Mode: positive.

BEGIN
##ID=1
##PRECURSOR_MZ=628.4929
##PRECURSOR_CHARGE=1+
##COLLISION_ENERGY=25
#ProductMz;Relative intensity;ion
79.055;13;C6H7+
81.070;17;C6H9+
91.055;11;C7H7+
93.070;13;C7H9+
95.086;22;C7H11+
97.065;10;C6H9O+
107.086;13;C8H11+
109.101;21;C8H13+
119.086;13;C9H11+
121.101;29;C9H13+
129.054;12;C6H9O3+
131.085;13;C10H11+
133.101;13;C10H13+
135.117;18;C10H15+
149.132;9;C11H17+
191.179;25;C14H23+
283.226;100;C17H31O3+
293.225;11;
307.227;19;C19H31O3+
342.308;9;
361.273;13;C23H37O3+
385.273;66;C25H37O3+
END
Best ion formula, uncertain: C39H66NO5+. Observed at 507 s.

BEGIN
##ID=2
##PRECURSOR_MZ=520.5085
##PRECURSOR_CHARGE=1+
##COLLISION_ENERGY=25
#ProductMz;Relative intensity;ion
81.070;4;C6H9+
83.086;6;C6H11+
95.086;6;C7H11+
97.102;6;C7H13+
107.086;3;
121.101;6;C9H13+
135.117;5;C10H15+
184.073;18;
252.267;4;
264.268;41;C18H34N+
280.263;34;C18H34NO+
282.278;6;
502.497;100;C34H64NO+
520.508;69;precursor
END
The ion is C34H66NO2+. Likely class: Sphingolipids. Observed at 505 s.

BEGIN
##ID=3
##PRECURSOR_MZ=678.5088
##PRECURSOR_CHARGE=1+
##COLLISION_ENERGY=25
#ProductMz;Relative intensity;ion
79.055;27;C6H7+
81.070;31;C6H9+
91.055;35;C7H7+
93.070;31;C7H9+
95.086;33;C7H11+
105.070;25;C8H9+
107.086;22;C8H11+
109.101;16;C8H13+
117.070;16;C9H9+
119.086;32;C9H11+
121.101;29;C9H13+
131.085;22;C10H11+
133.101;29;C10H13+
135.117;17;C10H15+
145.101;19;C11H13+
147.117;20;C11H15+
159.116;21;C12H15+
161.132;34;C12H17+
171.116;16;C13H15+
173.132;16;
333.241;100;
385.273;66;C25H37O3+
END
[M+NH4]+ of DG 18:4_22:6, C43H64O5 (rule-based lipid annotation). Observed at 488 s.

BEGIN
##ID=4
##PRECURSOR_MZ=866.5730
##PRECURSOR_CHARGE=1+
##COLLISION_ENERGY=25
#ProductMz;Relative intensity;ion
81.070;4;C6H9+
95.086;6;C7H11+
109.101;4;
184.073;10;
589.518;100;C38H69O4+
END
Fragments are those of a phosphatidylinositol. Mass fits PI 35:2, C44H81O13P, as [M+NH4]+. Observed at 493 s.

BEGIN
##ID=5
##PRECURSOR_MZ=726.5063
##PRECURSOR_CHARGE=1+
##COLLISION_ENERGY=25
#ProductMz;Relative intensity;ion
81.070;5;C6H9+
85.102;4;
86.097;8;C5H12N+
91.055;4;
95.086;8;C7H11+
105.070;3;
109.101;5;C8H13+
119.086;6;C9H11+
133.101;3;
146.982;8;
203.179;8;C15H23+
225.221;5;
299.257;53;C18H35O3+
330.279;4;
353.269;3;
542.489;9;
543.493;54;
585.487;100;C38H65O4+
666.487;4;
667.486;47;
END
Likely formula C40H72NO8P ([M+H]+, ion C40H73NO8P+). Observed at 502 s.

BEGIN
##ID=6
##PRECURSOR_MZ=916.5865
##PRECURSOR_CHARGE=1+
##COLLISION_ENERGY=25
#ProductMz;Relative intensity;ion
81.070;7;C6H9+
83.086;4;C6H11+
91.055;5;C7H7+
93.070;3;
95.086;8;C7H11+
97.102;4;C7H13+
105.070;4;
109.101;4;C8H13+
119.086;4;
121.101;6;C9H13+
133.101;5;C10H13+
135.116;4;
184.073;5;
203.179;5;C15H23+
279.268;3;
301.243;6;
353.304;40;
407.314;3;
611.538;7;
639.534;100;
END
Lipid: PI 39:5 (C48H83O13P, [M+NH4]+). Observed at 489 s.

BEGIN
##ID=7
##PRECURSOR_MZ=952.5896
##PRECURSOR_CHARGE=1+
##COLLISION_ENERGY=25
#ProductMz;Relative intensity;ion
81.070;4;
91.055;3;
95.086;4;
188.091;5;C8H14NO4+
220.036;9;C7H11NO5P+
649.518;100;
END
The ion is C51H87NO13P+. Observed at 504 s.

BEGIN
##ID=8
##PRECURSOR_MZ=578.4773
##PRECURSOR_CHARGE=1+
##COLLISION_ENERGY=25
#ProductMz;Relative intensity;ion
81.070;9;C6H9+
83.086;4;
95.086;9;C7H11+
97.101;3;
107.085;4;
109.101;7;C8H13+
121.101;6;C9H13+
123.117;8;C9H15+
133.101;4;
135.117;3;
189.164;8;C14H21+
207.173;3;
263.235;4;
281.210;17;
283.227;6;C17H31O3+
335.260;6;C21H35O3+
337.273;100;
543.440;13;C35H59O4+
END
Fragments are those of a diacylglycerol. Mass fits DG 14:2_18:2, C35H60O5, as [M+NH4]+. Chain lengths come from the fragments; sn-positions and double-bond positions are open. Observed at 490 s.

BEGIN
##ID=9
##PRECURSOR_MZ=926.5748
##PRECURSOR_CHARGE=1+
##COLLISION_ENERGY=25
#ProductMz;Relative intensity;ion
81.070;4;
91.055;4;
95.086;4;C7H11+
188.092;6;C8H14NO4+
220.037;9;C7H11NO5P+
623.502;100;
END
The ion is C49H85NO13P+. Likely class: Glycerophospholipids. Observed at 497 s.

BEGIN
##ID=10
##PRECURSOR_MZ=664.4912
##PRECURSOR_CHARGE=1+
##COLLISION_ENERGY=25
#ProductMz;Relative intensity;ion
81.070;4;
95.086;6;C7H11+
97.101;4;
109.101;4;
123.117;3;
225.221;5;C15H29O+
495.264;6;
496.269;14;
523.471;100;C33H63O4+
552.331;11;
608.393;6;
END
phosphatidylethanolamine; PE 30:0; C35H70NO8P; [M+H]+. Observed at 514 s.

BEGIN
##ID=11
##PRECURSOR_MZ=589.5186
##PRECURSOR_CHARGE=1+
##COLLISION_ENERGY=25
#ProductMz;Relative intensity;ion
79.055;3;C6H7+
81.070;22;C6H9+
83.086;9;C6H11+
85.102;8;C6H13+
93.070;4;C7H9+
95.086;24;C7H11+
97.102;8;C7H13+
107.086;4;C8H11+
109.101;15;C8H13+
111.117;3;C8H15+
121.101;3;C9H13+
123.117;10;C9H15+
133.101;2;C10H13+
135.116;3;C10H15+
137.132;4;C10H17+
149.132;2;C11H17+
161.133;2;C12H17+
163.147;2;
245.227;2;C18H29+
253.252;5;
263.237;7;C18H31O+
589.519;100;precursor
END
The ion is C38H69O4+. Observed at 494 s.

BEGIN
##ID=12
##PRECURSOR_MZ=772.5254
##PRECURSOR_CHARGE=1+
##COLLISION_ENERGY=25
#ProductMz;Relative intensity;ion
79.055;4;
81.070;5;C6H9+
86.097;4;C5H12N+
91.055;4;
93.070;4;C7H9+
95.086;4;C7H11+
105.070;3;
131.085;3;
184.073;100;C5H15NO4P+
185.076;24;
186.077;10;
385.273;48;
388.260;14;C24H36O4+•
END
The ion is C45H75NO7P+. Likely class: Glycerophospholipids. Observed at 502 s.

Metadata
Organism: Mus musculus
Instrument: Thermo Q Exactive Plus Orbitrap
Run details: method: positive mode, reversed phase C18; time: 3 h NAC; material: liver; treatment: 24 h fasting then N-acetylcysteine; genotype: wild type; chromatography: Reversed phase; ACQUITY UPLC CSH C18 (100 x 2.1mm,1.7um)
Data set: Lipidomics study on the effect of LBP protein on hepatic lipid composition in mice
